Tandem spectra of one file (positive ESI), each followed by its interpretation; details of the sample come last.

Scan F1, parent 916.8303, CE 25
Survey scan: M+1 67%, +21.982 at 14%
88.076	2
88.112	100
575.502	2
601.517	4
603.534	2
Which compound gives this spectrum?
The ion is C58H110NO6+. Class: Glycerolipids. Confidence 0.93. Retention time: 973 s.

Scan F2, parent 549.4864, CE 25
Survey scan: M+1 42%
79.055	2	C6H7+
81.070	15	C6H9+
83.086	13	C6H11+
85.065	1	C5H9O+
85.101	8	C6H13+
93.070	2	C7H9+
95.086	20	C7H11+
97.065	1
97.101	9	C7H13+
99.080	1
99.117	1
107.086	2	C8H11+
109.101	12	C8H13+
111.080	1	C7H11O+
111.117	5	C8H15+
113.096	1
121.101	8	C9H13+
123.117	8	C9H15+
125.096	1
125.132	1	C9H17+
135.117	7	C10H15+
137.132	5	C10H17+
139.111	1	C9H15O+
149.132	3	C11H17+
151.148	2	C11H19+
153.127	1	C10H17O+
163.147	1
165.163	1	C12H21+
211.205	3	C14H27O+
219.210	3	C16H27+
237.221	5	C16H29O+
239.236	5
247.242	1	C18H31+
265.252	3	C18H33O+
313.272	1
549.486	100	C35H65O4+ precursor
Best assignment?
The ion is C35H65O4+. Class: Glycerolipids. Confidence 1.00. Retention time: 973 s.

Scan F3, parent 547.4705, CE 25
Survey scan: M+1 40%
79.055	3	C6H7+
81.070	20	C6H9+
83.086	6	C6H11+
85.065	1
85.102	7	C6H13+
91.054	1	C7H7+
93.070	4	C7H9+
95.086	25	C7H11+
97.101	5	C7H13+
99.081	1	C6H11O+
105.070	1	C8H9+
107.086	3	C8H11+
109.101	15	C8H13+
111.117	4	C8H15+
119.085	1	C9H11+
121.101	5	C9H13+
123.117	11	C9H15+
133.101	3	C10H13+
135.117	4	C10H15+
136.861	1
137.132	5	C10H17+
147.116	2	C11H15+
149.132	2	C11H17+
151.148	2	C11H19+
153.127	1
161.132	3	C12H17+
163.148	2	C12H19+
175.148	2	C13H19+
193.195	1	C14H25+
211.205	10	C14H27O+
245.226	2	C18H29+
263.236	8	C18H31O+
285.242	1	C17H33O3+
301.214	1
319.263	1	C21H35O2+
547.471	100	C35H63O4+ precursor
Identity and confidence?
The ion is C35H63O4+. Class: Glycerolipids. Confidence 0.97. Retention time: 973 s.

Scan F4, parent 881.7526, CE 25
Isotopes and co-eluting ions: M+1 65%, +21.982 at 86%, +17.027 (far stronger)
79.055	3	C6H7+
81.070	16	C6H9+
83.086	8	C6H11+
93.070	5	C7H9+
95.086	18	C7H11+
97.101	8	C7H13+
97.970	4
107.086	4	C8H11+
109.101	11	C8H13+
111.117	3	C8H15+
121.101	10	C9H13+
123.117	6	C9H15+
133.101	3	C10H13+
135.117	9	C10H15+
137.132	4	C10H17+
147.116	3	C11H15+
149.132	6	C11H17+
161.132	3	C12H17+
163.148	4	C12H19+
175.148	3	C13H19+
247.242	3	C18H31+
261.221	9	C18H29O+
263.236	4	C18H31O+
265.251	5
337.273	4	C21H37O3+
339.289	15	C21H39O3+
525.466	15	C36H61O2+
527.482	4	C36H63O2+
543.477	15	C36H63O3+
545.494	3	C36H65O3+
599.502	58	C39H67O4+
601.518	14	C39H69O4+
603.534	5	C39H71O4+
617.513	5	C39H69O5+
863.747	8	C57H99O5+ loss of H2O
881.756	100	C57H101O6+ precursor
Best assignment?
C57H101O6+; most likely C57H100O6 as [M+H]+. No structure assigned. Class: Glycerolipids. Confidence 0.94. Retention time: 974 s.

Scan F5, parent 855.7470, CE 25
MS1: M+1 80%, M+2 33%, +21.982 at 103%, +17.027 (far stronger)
81.070	13	C6H9+
83.086	7	C6H11+
85.102	5	C6H13+
93.070	3	C7H9+
95.079	3
95.086	16	C7H11+
97.101	6	C7H13+
107.086	4	C8H11+
109.101	10	C8H13+
119.085	3	C9H11+
121.101	6	C9H13+
123.117	6	C9H15+
133.101	3	C10H13+
135.117	5	C10H15+
137.132	4	C10H17+
147.116	3	C11H15+
149.132	4	C11H17+
161.132	3	C12H17+
163.148	4	C12H19+
239.236	4	C16H31O+
243.210	4	C18H27+
261.221	12	C18H29O+
289.252	3
313.273	16	C19H37O3+
317.246	4
507.455	3	C36H59O+
525.466	17	C36H61O2+
543.476	18	C36H63O3+
573.486	5	C37H65O4+
575.502	10	C37H67O4+
577.518	8	C37H69O4+
599.502	67	C39H67O4+
615.497	3	C39H67O5+
617.513	4	C39H69O5+
837.731	8	C55H97O5+ loss of H2O
855.741	100	C55H99O6+ precursor
What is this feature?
C55H99O6+; most likely C55H98O6 as [M+H]+. No structure assigned. Class: Glycerolipids. Confidence 0.94. Retention time: 975 s.

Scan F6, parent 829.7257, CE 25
81.070	24	C6H9+
83.086	13	C6H11+
85.102	8	C6H13+
93.070	4	C7H9+
95.086	27	C7H11+
97.101	9	C7H13+
107.086	5	C8H11+
109.101	15	C8H13+
111.117	4	C8H15+
121.101	11	C9H13+
123.117	10	C9H15+
135.117	9	C10H15+
137.132	6	C10H17+
147.117	4	C11H15+
149.132	5	C11H17+
151.148	4	C11H19+
163.148	4	C12H19+
184.073	15	C9H12O4+•
239.236	4	C16H31O+
261.221	4	C18H29O+
263.236	4
301.242	4
311.259	5	C19H35O3+
313.273	29	C19H37O3+
481.442	6	C34H57O+
499.449	32
517.460	19	C34H61O3+
545.494	5	C36H65O3+
547.470	6
549.489	16	C35H65O4+
573.486	69	C37H65O4+
575.504	13	C37H67O4+
577.520	5	C37H69O4+
601.518	10	C39H69O4+
811.714	14
829.726	100	C53H97O6+ precursor
Which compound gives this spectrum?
C53H97O6+; most likely C53H96O6 as [M+H]+. No structure assigned. Confidence 0.96. Retention time: 975 s.

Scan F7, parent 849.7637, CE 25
81.070	33	C6H9+
82.073	10
83.086	16	C6H11+
84.089	7
85.101	8	C6H13+
93.070	6	C7H9+
95.086	33	C7H11+
96.089	12
97.101	9	C7H13+
109.101	16	C8H13+
110.105	9
121.101	12	C9H13+
122.104	6
123.117	14	C9H15+
124.120	7
135.117	11	C10H15+
136.120	6
137.132	7	C10H17+
239.236	7
240.240	7
264.240	6
548.474	17
549.479	33
550.486	49	C34H64NO4+
551.494	53
552.498	41	C34H66NO4+
573.488	8
574.490	42
575.494	85	C36H65NO4+•
576.499	100	C36H66NO4+
577.509	54	C36H67NO4+•
578.514	61	C36H68NO4+
579.524	29
580.528	27
603.525	8
604.530	10	C38H70NO4+
Best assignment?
Tentative composition C52H101N2O6+. This ion alone may not settle the call. Confidence 0.88. Retention time: 976 s.

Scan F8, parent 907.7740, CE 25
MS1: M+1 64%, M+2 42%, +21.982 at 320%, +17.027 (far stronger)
81.070	23	C6H9+
83.086	11	C6H11+
85.102	7	C6H13+
93.070	7	C7H9+
95.086	27	C7H11+
97.101	8	C7H13+
107.086	6	C8H11+
109.101	16	C8H13+
119.085	9	C9H11+
121.101	12	C9H13+
123.117	10	C9H15+
131.085	8	C10H11+
133.101	10	C10H13+
135.117	9	C10H15+
145.101	7	C11H13+
149.132	6	C11H17+
161.132	6	C12H17+
175.148	7	C13H19+
189.164	9	C14H21+
201.163	8	C15H21+
203.179	20	C15H23+
215.179	8	C16H23+
217.195	14	C16H25+
297.257	20
313.250	10
313.273	17	C19H37O3+
315.267	73	C22H35O+
337.273	12	C21H37O3+
371.293	16
575.502	50	C37H67O4+
577.510	17
625.518	10	C41H69O4+
627.534	20	C41H71O4+
651.534	40	C43H71O4+
889.762	10	C59H101O5+ loss of H2O
907.772	100	C59H103O6+ precursor
What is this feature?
C59H103O6+; most likely C59H102O6 as [M+H]+. No structure assigned. Confidence 0.90. Retention time: 985 s.

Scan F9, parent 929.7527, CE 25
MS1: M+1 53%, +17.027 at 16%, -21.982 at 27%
81.070	1	C6H9+
83.086	1	C6H11+
93.070	1	C7H9+
95.086	1	C7H11+
97.101	1	C7H13+
109.101	1	C8H13+
121.101	1	C9H13+
135.117	1	C10H15+
264.268	1
265.253	1	C18H33O+
327.228	1
339.288	1
577.518	1
599.501	1	C37H68NaO4+
603.534	3
606.544	1
607.547	1	C42H71O2+
625.516	7	C39H70NaO4+
647.500	10	C41H68NaO4+
649.515	1	C41H70NaO4+
651.535	1
673.515	2	C43H70NaO4+
929.754	100	C59H102NaO6+ precursor
Best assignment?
Tentative composition C59H102NaO6+. Retention time: 989 s.

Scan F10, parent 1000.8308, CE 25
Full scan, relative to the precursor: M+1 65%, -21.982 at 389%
79.055	15	C6H7+
81.070	32	C6H9+
83.086	11	C6H11+
85.102	10	C6H13+
91.054	27	C7H7+
93.070	23	C7H9+
95.086	35	C7H11+
97.101	10	C7H13+
105.070	21	C8H9+
107.086	15	C8H11+
109.101	19	C8H13+
117.070	15	C9H9+
119.086	26	C9H11+
121.101	20	C9H13+
123.117	10	C9H15+
129.070	8	C10H9+
131.085	24	C10H11+
133.101	21	C10H13+
135.117	12	C10H15+
145.101	16	C11H13+
147.117	14	C11H15+
157.101	9	C12H13+
159.117	12	C12H15+
161.132	11	C12H17+
171.116	12	C13H15+
173.132	11	C13H17+
185.132	9	C14H17+
201.163	12	C15H21+
203.179	16	C15H23+
311.236	10
341.304	17	C21H41O3+
651.534	37	C43H71O4+
653.549	28	C43H73O4+
655.565	100	C43H75O4+
679.566	10	C45H75O4+
699.534	30	C47H71O4+
Which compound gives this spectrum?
Tentative composition C65H110NO6+. Retention time: 990 s.

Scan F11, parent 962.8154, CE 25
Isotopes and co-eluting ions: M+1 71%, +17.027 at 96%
79.055	6	C6H7+
81.070	18	C6H9+
83.086	8	C6H11+
91.055	7	C7H7+
93.070	7	C7H9+
95.086	20	C7H11+
97.101	8	C7H13+
102.128	5	C6H16N+
105.070	5	C8H9+
107.086	6	C8H11+
109.101	12	C8H13+
111.117	5	C8H15+
117.070	4	C9H9+
119.085	6	C9H11+
121.101	10	C9H13+
123.117	7	C9H15+
131.085	7	C10H11+
133.101	7	C10H13+
135.117	8	C10H15+
145.101	5	C11H13+
149.132	5	C11H17+
159.116	4	C12H15+
161.132	5	C12H17+
201.163	4
227.178	4
265.251	4
293.226	8	C22H29+
311.236	7
339.288	4
355.320	4	C22H43O3+
615.535	6	C40H71O4+
617.549	100	C40H73O4+
647.503	11	C43H67O4+
649.518	13	C43H69O4+
663.533	12	C44H71O4+
665.549	11	C44H73O4+
Identity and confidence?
Level 3: TG 59:8 | C62H104O6 | [M+NH4]+. Retention time: 992 s.

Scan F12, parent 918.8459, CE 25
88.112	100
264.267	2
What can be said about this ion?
The ion is C58H112NO6+. Confidence 0.94. Retention time: 995 s.

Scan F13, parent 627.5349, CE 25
79.055	6	C6H7+
81.070	19	C6H9+
83.086	8	C6H11+
85.102	2	C6H13+
91.055	3	C7H7+
93.070	10	C7H9+
95.086	21	C7H11+
97.101	7	C7H13+
105.070	3	C8H9+
107.086	8	C8H11+
109.101	12	C8H13+
111.117	3	C8H15+
119.085	4	C9H11+
121.101	12	C9H13+
123.117	6	C9H15+
131.085	2	C10H11+
133.101	3	C10H13+
135.117	9	C10H15+
137.132	3	C10H17+
145.101	2	C11H13+
147.116	2	C11H15+
149.132	5	C11H17+
151.148	2	C11H19+
161.132	3	C12H17+
163.148	7	C12H19+
175.148	2	C13H19+
177.163	2	C13H21+
247.241	2	C18H31+
265.252	5	C18H33O+
271.241	2	C20H31+
289.251	4
291.267	2
339.288	2	C21H39O3+
341.304	3	C21H41O3+
345.278	2	C23H37O2+
627.533	100	C41H71O4+ precursor
Best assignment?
C41H71O4+; most likely C41H72O5 as [M+H-H2O]+. No structure assigned. Confidence 0.96. Retention time: 998 s.

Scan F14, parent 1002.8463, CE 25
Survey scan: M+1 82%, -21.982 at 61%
79.055	33	C6H7+
81.070	82	C6H9+
83.086	33	C6H11+
91.055	51	C7H7+
93.070	45	C7H9+
95.086	88	C7H11+
97.102	25	C7H13+
105.070	46	C8H9+
107.086	37	C8H11+
109.101	50	C8H13+
117.070	30	C9H9+
119.086	54	C9H11+
121.101	49	C9H13+
123.117	27	C9H15+
131.085	55	C10H11+
133.101	47	C10H13+
135.117	32	C10H15+
145.101	35	C11H13+
147.116	29	C11H15+
159.116	25	C12H15+
161.132	25	C12H17+
171.116	23	C13H15+
173.132	25	C13H17+
175.147	19
185.132	21
201.163	25
203.179	47	C15H23+
315.268	20	C22H35O+
627.534	26	C41H71O4+
629.549	19	C41H73O4+
653.550	96	C43H73O4+
655.565	74	C43H75O4+
657.581	100	C43H77O4+
675.533	23	C45H71O4+
681.581	61	C45H77O4+
701.550	51	C47H73O4+
Identity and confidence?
triacylglycerol; TG 62:9; C65H108O6; [M+NH4]+. Only the total of carbons and double bonds is known. Retention time: 999 s.

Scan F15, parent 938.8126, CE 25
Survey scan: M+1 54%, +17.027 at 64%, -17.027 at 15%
79.055	8	C6H7+
81.070	24	C6H9+
83.086	13	C6H11+
91.054	13	C7H7+
93.070	10	C7H9+
95.086	30	C7H11+
97.101	12	C7H13+
105.070	10	C8H9+
107.086	9	C8H11+
109.101	17	C8H13+
119.086	13	C9H11+
121.101	17	C9H13+
123.117	10	C9H15+
131.085	11	C10H11+
133.101	14	C10H13+
135.117	13	C10H15+
145.101	7	C11H13+
147.116	8	C11H15+
161.132	7	C12H17+
175.148	8	C13H19+
201.164	9	C15H21+
203.179	24	C15H23+
265.252	9
269.226	14	C20H29+
287.236	14	C20H31O+
339.288	18	C21H39O3+
353.305	13	C22H41O3+
355.320	8	C22H43O3+
591.534	23	C38H71O4+
605.549	10	C39H73O4+
617.550	100	C40H73O4+
623.504	7	C41H67O4+
625.518	19	C41H69O4+
639.533	29	C42H71O4+
641.550	15	C42H73O4+
651.532	15
Best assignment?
triacylglycerol; TG 57:6; C60H104O6; [M+NH4]+. Retention time: 1000 s.

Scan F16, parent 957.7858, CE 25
75.100	1
81.070	1	C6H9+
83.086	1	C6H11+
95.086	1	C7H11+
97.101	1	C7H13+
102.128	2
109.101	1	C8H13+
121.101	1	C9H13+
135.116	1	C10H15+
265.251	1	C16H34NaO+
355.259	1
577.521	1	C37H69O4+
599.499	1
603.533	3
625.515	4	C39H70NaO4+
653.550	3
655.559	1
656.559	1
657.563	1	C46H73O2+
673.511	1
675.531	8	C43H72NaO4+
677.547	1	C43H74NaO4+
679.561	1
701.546	2	C45H74NaO4+
957.785	100	C61H106NaO6+ precursor
Best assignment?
C61H106NaO6+; most likely C61H106O6 as [M+Na]+. No structure assigned. Confidence 0.90. Retention time: 1004 s.

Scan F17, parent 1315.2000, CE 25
81.070	2
85.101	1
95.086	2
97.101	2
109.101	3
111.117	2
121.101	2
123.117	1
125.132	1
135.117	6	C10H15+
137.132	1
147.117	7	C11H15+
148.119	1
149.132	3
161.132	8	C12H17+
162.136	1
165.163	1
175.148	4	C13H19+
179.179	1
189.164	3
193.194	1
203.179	2
205.194	1
215.179	2
219.211	2
229.194	2
233.226	3
243.210	4	C18H27+
247.241	1
257.226	2
259.241	2
273.258	1
287.272	2
301.230	1
369.351	100	C27H45+
370.354	42
Annotation?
[2M+NH4]+ of CE 18:2, C45H76O2. This ion alone may not settle the call. Confidence 0.91. Retention time: 1005 s.

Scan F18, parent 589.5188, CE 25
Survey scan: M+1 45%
79.055	3	C6H7+
81.070	20	C6H9+
83.086	10	C6H11+
85.102	8	C6H13+
91.054	1	C7H7+
93.070	3	C7H9+
95.086	23	C7H11+
97.065	1	C6H9O+
97.101	9	C7H13+
99.081	1	C6H11O+
105.070	1	C8H9+
107.086	3	C8H11+
109.101	14	C8H13+
111.080	1
111.117	4	C8H15+
119.085	2	C9H11+
121.101	6	C9H13+
123.117	9	C9H15+
133.101	2	C10H13+
135.117	5	C10H15+
137.132	4	C10H17+
147.116	2	C11H15+
149.132	3	C11H17+
151.148	3	C11H19+
161.132	2	C12H17+
163.148	2	C12H19+
165.163	1	C12H21+
175.149	2	C13H19+
235.241	1
245.226	2
253.252	4	C17H33O+
263.236	7	C18H31O+
265.253	1	C18H33O+
319.262	2	C21H35O2+
327.287	2
589.518	100	C38H69O4+ precursor
Identity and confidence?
The ion is C38H69O4+. Class: Glycerolipids. Confidence 0.92. Retention time: 1007 s.

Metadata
Organism: Mus musculus
Acquired on: Thermo Q Exactive Plus Orbitrap
Study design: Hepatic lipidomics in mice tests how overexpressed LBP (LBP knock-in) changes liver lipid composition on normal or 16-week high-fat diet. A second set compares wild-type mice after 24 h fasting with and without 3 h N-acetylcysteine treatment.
Sample metadata: material: liver; genotype: wild type; method: positive mode, reversed phase C18; treatment: 24 h fasting, no NAC; chromatography: Reversed phase; ACQUITY UPLC CSH C18 (100 x 2.1mm,1.7um)
Project: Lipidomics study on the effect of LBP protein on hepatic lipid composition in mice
